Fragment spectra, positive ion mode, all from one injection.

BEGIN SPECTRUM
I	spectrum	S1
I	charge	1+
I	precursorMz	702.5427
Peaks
339.289 : 10000 C21H39O3+
313.274 : 3545 C19H37O3+
364.262 : 1453 C18H39NO4P+
266.285 : 712 C18H36N+
390.277 : 523 C20H41NO4P+
95.085 : 322
265.253 : 316
135.117 : 246
109.101 : 243
121.101 : 224
END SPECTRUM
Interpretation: The ion is C39H77NO7P+. Likely class: Glycerophospholipids. Confidence 0.99. tR 1310 s.

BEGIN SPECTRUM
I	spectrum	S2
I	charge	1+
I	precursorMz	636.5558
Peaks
339.289 : 10000 C21H39O3+
337.274 : 8906 C21H37O3+
601.519 : 3000 C39H69O4+
283.263 : 1225 C18H35O2+
95.085 : 1183 C7H11+
309.278 : 1027 C20H37O2+
109.101 : 1011 C8H13+
97.101 : 893 C7H13+
121.101 : 875 C9H13+
135.116 : 789 C10H15+
END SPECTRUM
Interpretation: Lipid: DG 18:1_18:2 (C39H70O5, [M+NH4]+). tR 1351 s.

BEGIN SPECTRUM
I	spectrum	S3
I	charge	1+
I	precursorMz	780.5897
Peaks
389.306 : 10000 C25H41O3+
392.293 : 1917 C20H43NO4P+
294.316 : 1029 C20H40N+
121.101 : 440 C9H13+
95.085 : 436 C7H11+
93.070 : 375
135.117 : 321
119.086 : 319
107.085 : 307
91.054 : 287
END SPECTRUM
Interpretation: The ion is C45H83NO7P+. Likely class: Glycerophospholipids. Confidence 1.00. tR 1370 s.

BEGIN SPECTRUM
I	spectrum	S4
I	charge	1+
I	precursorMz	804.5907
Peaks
184.073 : 10000 C5H15NO4P+
385.274 : 7661 C25H37O3+
420.324 : 2074 C22H47NO4P+
322.347 : 1459 C22H44N+
185.077 : 1310
186.078 : 553
93.070 : 551 C7H9+
91.054 : 527 C7H7+
119.085 : 482 C9H11+
133.101 : 448 C10H13+
END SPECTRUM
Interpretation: The ion is C47H83NO7P+. Likely class: Glycerophospholipids. Confidence 1.00. tR 1372 s.

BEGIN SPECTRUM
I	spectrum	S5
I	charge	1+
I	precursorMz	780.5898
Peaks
361.274 : 10000 C23H37O3+
420.324 : 4917 C22H47NO4P+
322.347 : 3303 C22H44N+
203.180 : 2360 C15H23+
119.085 : 1979 C9H11+
91.054 : 1396 C7H7+
133.101 : 1394 C10H13+
129.055 : 1382 C6H9O3+
95.085 : 1221 C7H11+
121.101 : 1142 C9H13+
END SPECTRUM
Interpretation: The ion is C45H83NO7P+. Likely class: Glycerophospholipids. Confidence 1.00. tR 1387 s.

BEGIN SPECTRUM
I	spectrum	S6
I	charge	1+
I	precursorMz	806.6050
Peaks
361.274 : 10000 C23H37O3+
387.290 : 8579 C25H39O3+
446.340 : 4004 C24H49NO4P+
184.073 : 3401 C5H15NO4P+
348.363 : 2424 C24H46N+
203.180 : 2075 C15H23+
119.085 : 1843 C9H11+
420.324 : 1780 C22H47NO4P+
133.101 : 1538 C10H13+
91.054 : 1360 C7H7+
END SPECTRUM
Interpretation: The ion is C47H85NO7P+. Likely class: Glycerophospholipids. Confidence 0.97. tR 1390 s.

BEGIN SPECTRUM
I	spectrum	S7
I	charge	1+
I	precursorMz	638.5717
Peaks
339.289 : 10000 C21H39O3+
283.264 : 2891 C18H35O2+
311.291 : 2788
310.310 : 2170 C20H40NO+
311.317 : 2080
603.536 : 1870 C39H71O4+
372.367 : 1048
95.085 : 991 C7H11+
265.254 : 851 C18H33O+
135.116 : 845
END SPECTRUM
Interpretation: The ion is C39H76NO5+. Likely class: Glycerolipids. Confidence 1.00. tR 1405 s.

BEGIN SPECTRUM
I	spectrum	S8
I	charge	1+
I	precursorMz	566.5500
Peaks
282.280 : 10000 C18H36NO+
310.311 : 6235 C20H40NO+
300.290 : 2891 C18H38NO2+
328.321 : 1677 C20H42NO2+
283.264 : 461 C18H35O2+
311.295 : 295
END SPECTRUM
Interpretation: Ion C36H72NO3+, likely [M+H]+ of C36H71NO3; structure open. Likely class: Fatty Acyls. Confidence 0.99. tR 1414 s.
Candidates for C36H71NO3 [M+H]+, with the chance of each: N-hexadecanoyl-N-(2-hydroxyethyl)octadecanamide, CCCCCCCCCCCCCCCCCC(=O)N(CCO)C(=O)CCCCCCCCCCCCCCC, p=0.06; CCCCCCCCCCCCCCCCCC(=O)NCCOC(=O)CCCCCCCCCCCCCCC (in silico), p=0.03; CCCCCCCCCCCCCCCCCC(=O)OCCNC(=O)CCCCCCCCCCCCCCC (in silico), p=0.03; none of these, p=0.88

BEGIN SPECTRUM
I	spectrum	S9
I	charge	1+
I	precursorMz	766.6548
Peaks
264.269 : 10000 C18H34N+
252.269 : 1147 C17H34N+
282.279 : 1084 C18H36NO+
588.608 : 515 C40H78NO+
236.237 : 460 C16H30N+
604.603 : 316
586.593 : 269
340.358 : 255
END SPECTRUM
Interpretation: Ion C46H88NO7+, likely [M+H-H2O]+ of C46H89NO8; structure open. Likely class: Sphingolipids. Confidence 0.99. tR 1415 s.

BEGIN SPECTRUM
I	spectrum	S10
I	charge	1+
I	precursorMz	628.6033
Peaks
262.253 : 10000 C18H32N+
264.268 : 4175 C18H34N+
280.263 : 1945 C18H34NO+
250.253 : 1158 C17H32N+
282.279 : 775 C18H36NO+
628.601 : 519 C42H78NO2+ precursor
252.269 : 505 C17H34N+
610.592 : 442 C42H76NO+
END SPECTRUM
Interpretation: Fragments are those of a ceramide. Mass fits Cer 42:3;O2, C42H79NO3, as [M+H-H2O]+. tR 1423 s.

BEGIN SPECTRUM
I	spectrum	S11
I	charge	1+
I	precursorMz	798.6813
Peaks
184.073 : 10000
264.269 : 6028 C18H34N+
185.077 : 860
250.255 : 675
282.281 : 662
252.270 : 572
125.000 : 511
618.629 : 395
787.650 : 346
98.935 : 327
END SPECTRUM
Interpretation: Head-group and chain ions give hexosylceramide: HexCer 18:1;O2/23:0, C47H91NO8, [M+H]+. Double-bond positions are not determined. tR 1444 s.

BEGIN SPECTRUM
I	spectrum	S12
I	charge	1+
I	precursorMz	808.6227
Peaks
361.274 : 10000 C23H37O3+
448.355 : 4438 C24H51NO4P+
350.379 : 2534 C24H48N+
203.180 : 1906 C15H23+
119.086 : 1339 C9H11+
133.101 : 1046 C10H13+
129.055 : 1028 C6H9O3+
95.085 : 961 C7H11+
269.227 : 899 C20H29+
91.054 : 869 C7H7+
END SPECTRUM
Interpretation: The ion is C47H87NO7P+. Likely class: Glycerophospholipids. Confidence 0.99. tR 1446 s.

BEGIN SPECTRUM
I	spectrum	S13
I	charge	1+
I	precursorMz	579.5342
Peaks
579.535 : 10000 C37H71O4+ precursor
95.085 : 4727 C7H11+
109.101 : 3606 C8H13+
123.117 : 2040 C9H15+
97.101 : 1946 C7H13+
239.237 : 1416 C16H31O+
137.133 : 975 C10H17+
111.117 : 884 C8H15+
267.269 : 867 C18H35O+
151.148 : 383 C11H19+
END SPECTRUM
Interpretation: The ion is C37H71O4+. Likely class: Glycerolipids. Confidence 1.00. tR 1462 s.

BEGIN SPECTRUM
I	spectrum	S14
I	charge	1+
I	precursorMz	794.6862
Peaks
264.269 : 10000 C18H34N+
252.269 : 1263 C17H34N+
282.280 : 1187 C18H36NO+
265.272 : 955
616.641 : 501 C42H82NO+
632.635 : 311
368.389 : 300
614.624 : 235
END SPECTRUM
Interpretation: Ion C48H92NO7+, likely [M+H-H2O]+ of C48H93NO8; structure open. Likely class: Sphingolipids. Confidence 0.99. tR 1467 s.

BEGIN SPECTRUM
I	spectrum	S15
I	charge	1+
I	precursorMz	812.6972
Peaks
264.269 : 10000 C18H34N+
184.073 : 3279
282.280 : 1488 C18H36NO+
252.269 : 1024 C17H34N+
632.638 : 394
368.387 : 246
614.632 : 238
602.631 : 202
END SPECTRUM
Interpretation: [M+H]+ of HexCer 18:1;O2/24:0, C48H93NO8 (rule-based lipid annotation). tR 1467 s.

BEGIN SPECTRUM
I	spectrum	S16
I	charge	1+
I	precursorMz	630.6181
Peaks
262.253 : 10000 C18H32N+
280.264 : 2090 C18H34NO+
264.269 : 1426 C18H34N+
250.253 : 1215 C17H32N+
612.609 : 294
282.279 : 286
368.389 : 250
630.620 : 219 C42H80NO2+ precursor
END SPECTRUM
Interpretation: The ion is C42H80NO2+. Likely class: Fatty Acyls. Confidence 1.00. tR 1477 s.

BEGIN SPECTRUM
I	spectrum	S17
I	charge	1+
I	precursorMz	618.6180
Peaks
264.269 : 10000 C18H34N+
250.253 : 2180 C17H32N+
282.280 : 2045 C18H36NO+
252.269 : 1273 C17H34N+
268.264 : 404 C17H34NO+
238.253 : 263
354.374 : 256
600.608 : 222
618.620 : 205 C41H80NO2+ precursor
END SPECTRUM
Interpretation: [M+H-H2O]+ of Cer 18:1;O2/23:0, C41H81NO3 (rule-based lipid annotation). tR 1497 s.

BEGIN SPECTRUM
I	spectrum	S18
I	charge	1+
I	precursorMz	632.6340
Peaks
264.269 : 10000 C18H34N+
282.279 : 2037 C18H36NO+
252.269 : 1306 C17H34N+
265.272 : 399
368.389 : 251
END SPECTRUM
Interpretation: Lipid: Cer 18:1;O2/24:0 (C42H83NO3, [M+H-H2O]+). tR 1520 s.

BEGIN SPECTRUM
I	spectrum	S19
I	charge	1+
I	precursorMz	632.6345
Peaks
264.269 : 10000 C18H34N+
282.279 : 1860 C18H36NO+
252.269 : 1219 C17H34N+
614.623 : 490 C42H80NO+
632.636 : 243 C42H82NO2+ precursor
368.389 : 221
END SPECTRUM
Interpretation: Fragments are those of a ceramide. Mass fits Cer 18:1;O2/24:0, C42H83NO3, as [M+H-H2O]+. tR 1532 s.

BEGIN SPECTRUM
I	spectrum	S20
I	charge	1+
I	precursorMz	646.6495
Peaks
278.285 : 10000 C19H36N+
296.295 : 2003 C19H38NO+
266.285 : 1290 C18H36N+
264.269 : 657 C18H34N+
368.389 : 227
END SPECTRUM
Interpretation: The ion is C43H84NO2+. Likely class: Sphingolipids. Confidence 0.99. tR 1534 s.

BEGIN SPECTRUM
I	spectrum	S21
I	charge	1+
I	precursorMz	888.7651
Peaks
575.503 : 10000 C37H67O4+
95.085 : 7652 C7H11+
109.101 : 5625 C8H13+
184.074 : 5248 C9H12O4+•
589.484 : 5164 C37H65O5+
135.117 : 4668 C10H15+
591.498 : 4647 C37H67O5+
603.533 : 4483 C39H71O4+
615.499 : 4238 C39H67O5+
870.631 : 4099
END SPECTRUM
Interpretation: Level 4: C55H102NO7+. tR 1545 s.

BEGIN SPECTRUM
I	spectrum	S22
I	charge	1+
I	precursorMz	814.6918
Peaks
797.693 : 10000 C51H91NO5+•
519.441 : 5337 C33H59O4+
597.507 : 2625 C36H69O6+
517.418 : 1770
599.500 : 1635
779.673 : 1109
573.501 : 1025
797.048 : 908
184.013 : 647
543.443 : 493
END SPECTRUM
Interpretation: The ion is C51H92NO6+. Likely class: Glycerolipids. Confidence 0.95. tR 1550 s.

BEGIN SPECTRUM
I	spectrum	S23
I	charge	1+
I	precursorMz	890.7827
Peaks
577.519 : 10000 C37H69O4+
617.514 : 5850 C39H69O5+
591.498 : 5435 C37H67O5+
315.193 : 4844
95.085 : 3911 C7H11+
109.101 : 2966 C8H13+
121.101 : 2930 C9H13+
279.232 : 2864 C18H31O2+
135.117 : 2781 C10H15+
147.117 : 2698 C11H15+
END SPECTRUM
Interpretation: Ion formula probably C55H104NO7+. tR 1557 s.

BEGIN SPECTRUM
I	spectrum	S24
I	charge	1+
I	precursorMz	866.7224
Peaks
571.472 : 10000 C37H63O4+
573.488 : 7358 C37H65O4+
569.457 : 6260 C37H61O4+
595.473 : 5054 C39H63O4+
95.085 : 4763 C7H11+
121.101 : 4731 C9H13+
135.117 : 3828 C10H15+
161.133 : 3584 C12H17+
109.101 : 3142 C8H13+
93.070 : 3086 C7H9+
END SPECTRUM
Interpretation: Level 3: TG 52:7 | C55H92O6 | [M+NH4]+. tR 1562 s.

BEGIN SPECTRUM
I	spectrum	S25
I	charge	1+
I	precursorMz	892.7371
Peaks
597.488 : 10000 C39H65O4+
595.473 : 4238 C39H63O4+
121.101 : 2671 C9H13+
95.085 : 2440 C7H11+
261.222 : 2084 C18H29O+
93.070 : 1959 C7H9+
135.117 : 1738 C10H15+
109.101 : 1608 C8H13+
107.086 : 1473 C8H11+
133.101 : 1287 C10H13+
END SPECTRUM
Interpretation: [M+NH4]+ of TG 54:8, C57H94O6 (rule-based lipid annotation). tR 1563 s.

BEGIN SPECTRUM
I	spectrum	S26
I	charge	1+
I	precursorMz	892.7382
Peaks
597.488 : 10000 C39H65O4+
95.085 : 6768 C7H11+
121.101 : 6030 C9H13+
337.274 : 5723 C21H37O3+
93.070 : 5439 C7H9+
573.488 : 5356 C37H65O4+
595.473 : 5015 C39H63O4+
571.473 : 4629 C37H63O4+
119.086 : 4351 C9H11+
599.504 : 4202 C39H67O4+
END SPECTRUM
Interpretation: [M+NH4]+ of TG 54:8, C57H94O6 (rule-based lipid annotation). tR 1573 s.

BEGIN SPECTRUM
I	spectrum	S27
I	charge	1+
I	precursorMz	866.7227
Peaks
547.473 : 10000 C35H63O4+
337.274 : 8569 C21H37O3+
95.085 : 8281 C7H11+
569.457 : 7061 C37H61O4+
599.504 : 6812 C39H67O4+
121.101 : 6787 C9H13+
545.457 : 6675 C35H61O4+
317.209 : 5796
109.101 : 5747 C8H13+
135.117 : 5186 C10H15+
END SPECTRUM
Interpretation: [M+NH4]+ of TG 52:7, C55H92O6 (rule-based lipid annotation). Only the total of carbons and double bonds is known. tR 1574 s.

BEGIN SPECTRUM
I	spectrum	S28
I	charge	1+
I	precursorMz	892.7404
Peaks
547.473 : 10000 C35H63O4+
317.209 : 4592
95.085 : 3865 C7H11+
595.473 : 2708 C39H63O4+
109.101 : 2546 C8H13+
647.503 : 2290 C43H67O4+
121.101 : 2178 C9H13+
91.054 : 1930 C7H7+
131.086 : 1879 C10H11+
119.086 : 1857 C9H11+
END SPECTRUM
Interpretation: Lipid: TG 54:8 (C57H94O6, [M+NH4]+). tR 1585 s.

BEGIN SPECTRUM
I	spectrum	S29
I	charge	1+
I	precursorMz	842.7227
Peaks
547.473 : 10000 C35H63O4+
545.457 : 6260 C35H61O4+
597.489 : 4360 C39H65O4+
95.085 : 3508 C7H11+
121.101 : 2671 C9H13+
337.275 : 2615 C21H37O3+
109.101 : 2410 C8H13+
601.520 : 2377 C39H69O4+
135.117 : 2031 C10H15+
163.148 : 1946 C12H19+
END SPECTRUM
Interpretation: Level 3: TG 50:5 | C53H92O6 | [M+NH4]+. Sum composition; the individual chains are not resolved. tR 1587 s.

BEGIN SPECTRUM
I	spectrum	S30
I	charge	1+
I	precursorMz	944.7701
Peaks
599.504 : 10000 C39H67O4+
95.085 : 5908 C7H11+
647.504 : 5391 C43H67O4+
337.274 : 4937 C21H37O3+
119.086 : 3965 C9H11+
91.054 : 3755 C7H7+
133.101 : 3713 C10H13+
109.101 : 3481 C8H13+
121.101 : 3242 C9H13+
93.070 : 3184 C7H9+
END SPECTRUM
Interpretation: [M+NH4]+ of TG 58:10, C61H98O6 (rule-based lipid annotation). tR 1592 s.

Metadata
Species: Homo sapiens
MS platform: LTQ Velos ETD
Material: blood plasma
Clinical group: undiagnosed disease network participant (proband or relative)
Method: LC-MS/MS lipidomics positive mode
Study: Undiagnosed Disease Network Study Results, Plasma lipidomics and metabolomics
